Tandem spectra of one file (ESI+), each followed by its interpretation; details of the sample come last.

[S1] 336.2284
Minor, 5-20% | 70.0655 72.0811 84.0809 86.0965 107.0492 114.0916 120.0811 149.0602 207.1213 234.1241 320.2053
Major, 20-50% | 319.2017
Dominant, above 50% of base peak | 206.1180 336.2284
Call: C18H30N3O3+; most likely C18H29N3O3 as [M+H]+. No structure assigned. Likely class: Phenols. (p = 0.90). tR 130 s.
Chance of each structure for C18H29N3O3 [M+H]+: CC(=O)NCCCCNCCCNC(=O)CCc1ccc(O)cc1 (in silico), p=20%; not listed, p=80%
Peaks: 336.2284 precursor; 319.2017 C18H27N2O3+; 234.1241 C12H16N3O2+; 206.1180 C12H16NO2+; 149.0602 C9H9O2+; 120.0811 C8H10N+; 114.0916 C6H12NO+; 107.0492 C7H7O+; 86.0965 C5H12N+; 84.0809 C5H10N+; 72.0811 C4H10N+; 70.0655 C4H8N+

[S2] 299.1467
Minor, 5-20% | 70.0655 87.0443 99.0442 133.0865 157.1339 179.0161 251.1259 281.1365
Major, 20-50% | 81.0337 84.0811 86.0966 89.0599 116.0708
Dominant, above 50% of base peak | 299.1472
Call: Best formula C11H18N6O4 as [M+H]+; not identified further. tR 105 s.
Peaks: 299.1472 precursor; 281.1365 C11H17N6O3+; 251.1259 C10H15N6O2+; 157.1339 C8H17N2O+; 133.0865 C6H13O3+; 116.0708 C5H10NO2+; 99.0442 C5H7O2+; 89.0599 C4H9O2+; 87.0443 C4H7O2+; 86.0966 C5H12N+; 84.0811 C5H10N+; 81.0337 C5H5O+; 70.0655 C4H8N+

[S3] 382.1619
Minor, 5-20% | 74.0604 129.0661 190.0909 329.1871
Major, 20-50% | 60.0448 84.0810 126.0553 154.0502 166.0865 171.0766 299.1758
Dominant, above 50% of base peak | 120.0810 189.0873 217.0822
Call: C17H24N3O7+; most likely C17H23N3O7 as [M+H]+. No structure assigned. (p = 0.95). tR 108 s.
Chance of each structure for C17H23N3O7 [M+H]+: Ser-Glu-Phe, NC(CO)C(=O)NC(CCC(=O)O)C(=O)NC(Cc1ccccc1)C(=O)O, p=48%; not listed, p=52%
Peaks: 217.0822 C8H13N2O5+; 189.0873 C7H13N2O4+; 171.0766 C7H11N2O3+; 166.0865 C9H12NO2+; 154.0502 C7H8NO3+; 129.0661 C5H9N2O2+; 126.0553 C6H8NO2+; 120.0810 C8H10N+; 84.0810 C5H10N+; 74.0604 C3H8NO+; 60.0448 C2H6NO+

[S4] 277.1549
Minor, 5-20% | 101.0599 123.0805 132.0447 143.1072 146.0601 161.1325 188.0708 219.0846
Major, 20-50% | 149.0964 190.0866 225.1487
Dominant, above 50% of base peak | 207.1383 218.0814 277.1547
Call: Tentative composition C15H21N2O3+. (p = 0.59). tR 101 s.
Chance of each structure for C15H21N2O3 [M]+: C[N+](C)(C)CCOC(=O)Cc1c[nH]c2ccc(O)cc12 (in silico), p=9%; C[N+](C)(C)CCOC(=O)CC1C(=O)Nc2ccccc21 (in silico), p=4%; not listed, p=87%
Peaks: 277.1547 precursor; 218.0814 C12H12NO3+; 207.1383 C13H19O2+; 190.0866 C11H12NO2+; 188.0708 C11H10NO2+; 161.1325 C12H17+; 149.0964 C10H13O+; 146.0601 C9H8NO+; 143.1072 C8H15O2+; 132.0447 C8H6NO+; 123.0805 C8H11O+; 101.0599 C5H9O2+

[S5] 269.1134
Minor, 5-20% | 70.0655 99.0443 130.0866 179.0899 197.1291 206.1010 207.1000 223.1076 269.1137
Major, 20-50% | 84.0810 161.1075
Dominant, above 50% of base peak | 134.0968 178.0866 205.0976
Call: C12H17N2O5+; most likely C12H16N2O5 as [M+H]+. No structure assigned. Likely class: Carboxylic acids and derivatives. (p = 0.95). tR 129 s.
Chance of each structure for C12H16N2O5 [M+H]+: NC(CCCCn1c(C=O)ccc1C(=O)O)C(=O)O (in silico), p=18%; not listed, p=82%
Peaks: 269.1137 precursor; 223.1076 C11H15N2O3+; 205.0976 C11H13N2O2+; 197.1291 C10H17N2O2+; 178.0866 C10H12NO2+; 161.1075 C10H13N2+; 134.0968 C9H12N+; 130.0866 C6H12NO2+; 99.0443 C5H7O2+; 84.0810 C5H10N+; 70.0655 C4H8N+

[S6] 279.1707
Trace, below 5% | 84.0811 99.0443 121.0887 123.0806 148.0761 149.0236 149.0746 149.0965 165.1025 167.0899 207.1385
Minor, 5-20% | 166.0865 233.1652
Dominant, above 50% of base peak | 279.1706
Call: C15H23N2O3+; most likely C15H22N2O3 as [M+H]+. No structure assigned. (p = 0.79). tR 106 s.
Peaks: 279.1706 precursor; 233.1652 C14H21N2O+; 207.1385 C13H19O2+; 166.0865 C9H12NO2+; 165.1025 C9H13N2O+; 149.0965 C10H13O+; 149.0236 C8H5O3+; 148.0761 C9H10NO+; 123.0806 C8H11O+; 121.0887 C8H11N+•; 99.0443 C5H7O2+; 84.0811 C5H10N+

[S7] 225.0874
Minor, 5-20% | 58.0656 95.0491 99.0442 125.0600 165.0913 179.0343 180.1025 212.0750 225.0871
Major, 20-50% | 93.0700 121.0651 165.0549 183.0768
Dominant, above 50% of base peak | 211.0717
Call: Tentative composition C10H13N2O4+. (p = 0.67). tR 119 s.
Peaks: 225.0871 precursor; 211.0717 C9H11N2O4+; 183.0768 C8H11N2O3+; 179.0343 C9H7O4+; 165.0549 C9H9O3+; 125.0600 C7H9O2+; 121.0651 C8H9O+; 99.0442 C5H7O2+; 95.0491 C6H7O+; 93.0700 C7H9+; 58.0656 C3H8N+

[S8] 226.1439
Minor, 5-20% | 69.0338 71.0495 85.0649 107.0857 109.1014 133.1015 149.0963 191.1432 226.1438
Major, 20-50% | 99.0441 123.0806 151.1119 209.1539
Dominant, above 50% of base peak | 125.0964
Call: The ion is C12H20NO3+. (p = 0.99). tR 117 s.
Peaks: 226.1438 precursor; 151.1119 C10H15O+; 149.0963 C10H13O+; 133.1015 C10H13+; 125.0964 C8H13O+; 123.0806 C8H11O+; 109.1014 C8H13+; 107.0857 C8H11+; 99.0441 C5H7O2+; 85.0649 C5H9O+; 71.0495 C4H7O+; 69.0338 C4H5O+

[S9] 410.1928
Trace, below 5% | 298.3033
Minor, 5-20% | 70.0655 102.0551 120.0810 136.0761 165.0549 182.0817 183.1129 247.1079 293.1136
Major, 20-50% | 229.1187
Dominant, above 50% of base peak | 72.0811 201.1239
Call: C19H28N3O7+; most likely C19H27N3O7 as [M+H]+. No structure assigned. Likely class: Polypeptides. (p = 0.99). tR 101 s.
Chance of each structure for C19H27N3O7 [M+H]+: Val-Glu-Tyr, CC(C)C(N)C(=O)NC(CCC(=O)O)C(=O)NC(Cc1ccc(O)cc1)C(=O)O, p=44%; Glu-Val-Tyr, CC(C)C(NC(=O)C(N)CCC(=O)O)C(=O)NC(Cc1ccc(O)cc1)C(=O)O, p=5%; not listed, p=51%
Peaks: 293.1136 C14H17N2O5+; 247.1079 C13H15N2O3+; 229.1187 C10H17N2O4+; 201.1239 C9H17N2O3+; 183.1129 C9H15N2O2+; 182.0817 C9H12NO3+; 165.0549 C9H9O3+; 136.0761 C8H10NO+; 120.0810 C8H10N+; 102.0551 C4H8NO2+; 72.0811 C4H10N+; 70.0655 C4H8N+

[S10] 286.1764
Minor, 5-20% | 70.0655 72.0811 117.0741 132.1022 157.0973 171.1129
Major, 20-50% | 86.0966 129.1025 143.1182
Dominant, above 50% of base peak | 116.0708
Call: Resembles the [M+H]+ spectrum of Leucylproline (CC(C)CC(N)C(=O)N1CCCC1C(=O)O, m/z 229.1547); the precursor differs by +C2H3NO. Likely C13H23N3O4, observed as [M+H]+. Treat the relationship as a lead only. tR 122 s.
Peaks: 143.1182 C7H15N2O+; 132.1022 C6H14NO2+; 129.1025 C6H13N2O+; 116.0708 C5H10NO2+; 86.0966 C5H12N+; 72.0811 C4H10N+; 70.0655 C4H8N+

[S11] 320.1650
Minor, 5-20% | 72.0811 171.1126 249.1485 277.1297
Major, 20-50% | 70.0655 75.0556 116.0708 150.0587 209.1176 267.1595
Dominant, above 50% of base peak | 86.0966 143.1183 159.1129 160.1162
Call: C13H26N3O4S+; most likely C13H25N3O4S as [M+H]+. No structure assigned. (p = 0.94). tR 130 s.
Chance of each structure for C13H25N3O4S [M+H]+: Gly-Ile-Met, CCC(C)C(NC(=O)CN)C(=O)NC(CCSC)C(=O)O, p=17%; not listed, p=83%
Peaks: 249.1485 C13H19N3O2+•; 209.1176 C12H17O3+; 171.1126 C8H15N2O2+; 160.1162 C8H18NS+; 159.1129 C7H15N2O2+; 150.0587 C5H12NO2S+; 143.1183 C7H15N2O+; 116.0708 C5H10NO2+; 86.0966 C5H12N+; 75.0556 C2H7N2O+; 72.0811 C4H10N+; 70.0655 C4H8N+

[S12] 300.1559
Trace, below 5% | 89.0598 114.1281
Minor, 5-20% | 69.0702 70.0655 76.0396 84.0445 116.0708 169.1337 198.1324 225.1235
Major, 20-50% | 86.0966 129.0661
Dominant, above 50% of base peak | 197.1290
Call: C13H22N3O5+; most likely C13H21N3O5 as [M+H]+. No structure assigned. (p = 0.79). tR 110 s.
Peaks: 225.1235 C11H17N2O3+; 197.1290 C10H17N2O2+; 169.1337 C9H17N2O+; 129.0661 C5H9N2O2+; 116.0708 C5H10NO2+; 114.1281 C7H16N+; 89.0598 C4H9O2+; 86.0966 C5H12N+; 84.0445 C4H6NO+; 76.0396 C2H6NO2+; 70.0655 C4H8N+; 69.0702 C5H9+

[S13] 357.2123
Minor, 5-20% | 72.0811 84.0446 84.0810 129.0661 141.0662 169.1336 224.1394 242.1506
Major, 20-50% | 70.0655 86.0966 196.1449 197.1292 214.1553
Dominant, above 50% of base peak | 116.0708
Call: C16H29N4O5+; most likely C16H28N4O5 as [M+H]+. No structure assigned. Likely class: Carboxylic acids and derivatives. (p = 0.97). tR 112 s.
Chance of each structure for C16H28N4O5 [M+H]+: Gln-Leu-Pro, CC(C)CC(NC(=O)C(N)CCC(N)=O)C(=O)N1CCCC1C(=O)O, p=46%; Gln-Ile-Pro, CCC(C)C(NC(=O)C(N)CCC(N)=O)C(=O)N1CCCC1C(=O)O, p=12%; not listed, p=42%
Peaks: 242.1506 C11H20N3O3+; 224.1394 C11H18N3O2+; 214.1553 C10H20N3O2+; 197.1292 C10H17N2O2+; 196.1449 C10H18N3O+; 169.1336 C9H17N2O+; 141.0662 C6H9N2O2+; 129.0661 C5H9N2O2+; 116.0708 C5H10NO2+; 86.0966 C5H12N+; 84.0810 C5H10N+; 84.0446 C4H6NO+; 72.0811 C4H10N+; 70.0655 C4H8N+

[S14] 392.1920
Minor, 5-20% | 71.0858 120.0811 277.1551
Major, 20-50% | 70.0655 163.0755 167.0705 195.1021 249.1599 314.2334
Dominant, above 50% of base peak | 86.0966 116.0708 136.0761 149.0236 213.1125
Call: The ion is C17H30NO9+. (p = 0.98). tR 133 s.
Peaks: 213.1125 C11H17O4+; 195.1021 C11H15O3+; 167.0705 C9H11O3+; 163.0755 C10H11O2+; 149.0236 C8H5O3+; 71.0858 C5H11+

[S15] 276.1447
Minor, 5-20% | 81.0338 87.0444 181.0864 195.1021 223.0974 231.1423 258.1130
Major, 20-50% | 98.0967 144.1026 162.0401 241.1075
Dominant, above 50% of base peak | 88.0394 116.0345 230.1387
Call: Tentative composition C12H22NO6+. Likely class: Carboxylic acids and derivatives. (p = 0.89). tR 110 s.
Peaks: 241.1075 C12H17O5+; 230.1387 C11H20NO4+; 223.0974 C12H15O4+; 195.1021 C11H15O3+; 181.0864 C10H13O3+; 162.0401 C5H8NO5+; 144.1026 C7H14NO2+; 116.0345 C4H6NO3+; 98.0967 C6H12N+; 88.0394 C3H6NO2+; 87.0444 C4H7O2+; 81.0338 C5H5O+

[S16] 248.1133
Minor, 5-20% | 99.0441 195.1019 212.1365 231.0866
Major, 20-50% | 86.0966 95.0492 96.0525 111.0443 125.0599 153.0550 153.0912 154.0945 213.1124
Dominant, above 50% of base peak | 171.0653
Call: The ion is C10H18NO6+. (p = 0.95). tR 127 s.
Peaks: 231.0866 C10H15O6+; 171.0653 C8H11O4+; 153.0912 C9H13O2+; 153.0550 C8H9O3+; 125.0599 C7H9O2+; 111.0443 C6H7O2+; 99.0441 C5H7O2+; 95.0492 C6H7O+

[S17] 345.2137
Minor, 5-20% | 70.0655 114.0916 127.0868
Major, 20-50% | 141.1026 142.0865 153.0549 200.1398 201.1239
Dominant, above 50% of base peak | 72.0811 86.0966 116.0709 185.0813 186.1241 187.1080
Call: C15H29N4O5+; most likely C15H28N4O5 as [M+H]+. No structure assigned. (p = 0.91). tR 131 s.
Peaks: 201.1239 C9H17N2O3+; 200.1398 C9H18N3O2+; 187.1080 C8H15N2O3+; 186.1241 C8H16N3O2+; 185.0813 C9H13O4+; 153.0549 C8H9O3+; 142.0865 C7H12NO2+; 141.1026 C7H13N2O+; 127.0868 C6H11N2O+; 116.0709 C5H10NO2+; 114.0916 C6H12NO+; 86.0966 C5H12N+; 72.0811 C4H10N+; 70.0655 C4H8N+

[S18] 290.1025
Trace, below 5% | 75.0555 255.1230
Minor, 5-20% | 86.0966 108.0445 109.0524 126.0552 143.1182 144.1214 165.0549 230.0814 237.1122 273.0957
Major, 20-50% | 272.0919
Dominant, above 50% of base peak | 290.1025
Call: The ion is C15H16NO5+. (p = 0.98). tR 120 s.
Peaks: 290.1025 precursor; 272.0919 C15H14NO4+; 230.0814 C13H12NO3+; 165.0549 C9H9O3+; 126.0552 C6H8NO2+; 109.0524 C6H7NO+•; 108.0445 C6H6NO+

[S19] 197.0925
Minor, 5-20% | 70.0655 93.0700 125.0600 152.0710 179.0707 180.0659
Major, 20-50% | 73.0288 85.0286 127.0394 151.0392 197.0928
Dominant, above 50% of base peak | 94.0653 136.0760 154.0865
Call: Level 4: C9H12N2O3 | [M+H]+. tR 104 s.
Peaks: 197.0928 precursor; 180.0659 C9H10NO3+; 154.0865 C8H12NO2+; 152.0710 C8H10NO2+; 151.0392 C8H7O3+; 136.0760 C8H10NO+; 127.0394 C6H7O3+; 125.0600 C7H9O2+; 94.0653 C6H8N+; 93.0700 C7H9+; 85.0286 C4H5O2+; 73.0288 C3H5O2+; 70.0655 C4H8N+

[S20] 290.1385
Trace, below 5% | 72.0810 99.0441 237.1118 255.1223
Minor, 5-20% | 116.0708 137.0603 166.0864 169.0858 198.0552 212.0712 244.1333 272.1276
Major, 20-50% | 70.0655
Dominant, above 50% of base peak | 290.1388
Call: Tentative composition C16H20NO4+. (p = 0.81). tR 106 s.
Peaks: 290.1388 precursor; 272.1276 C16H18NO3+; 244.1333 C15H18NO2+; 237.1118 C13H17O4+; 212.0712 C13H10NO2+; 169.0858 C9H13O3+; 166.0864 C9H12NO2+; 137.0603 C8H9O2+; 116.0708 C5H10NO2+; 99.0441 C5H7O2+; 72.0810 C4H10N+; 70.0655 C4H8N+

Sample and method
Source: Homo sapiens
Acquired on: Q Exactive
Study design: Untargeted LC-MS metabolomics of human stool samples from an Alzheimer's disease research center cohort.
Material: stool
Data set: U19 Stanford ADRC Samples
Repository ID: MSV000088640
